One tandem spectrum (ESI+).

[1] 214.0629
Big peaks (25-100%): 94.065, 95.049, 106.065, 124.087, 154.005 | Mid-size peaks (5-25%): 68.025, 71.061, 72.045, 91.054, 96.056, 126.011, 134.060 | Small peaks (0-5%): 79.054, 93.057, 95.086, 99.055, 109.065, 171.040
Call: C10H12ClNO2, seen as [M+H]+; assigned to Chlorpropham, CC(C)OC(=O)Nc1cccc(Cl)c1. Class: Benzene and substituted derivatives.
Annotated peaks: 154.005 = C7H5ClNO+ (*C(=O)Nc1cccc(Cl)c1); 134.060 = C8H8NO+ (loss of C2H5ClO); 126.011 = C6H5ClN+ (*Nc1cccc(Cl)c1); 106.065 = C7H8N+; 95.049 = C6H7O+; 94.065 = C6H8N+; 91.054 = C7H7+; 72.045 = C3H6NO+
Chance of each structure for C10H12ClNO2 [M+H]+: Chlorpropham, CC(C)OC(=O)Nc1cccc(Cl)c1 100%; not listed 0%
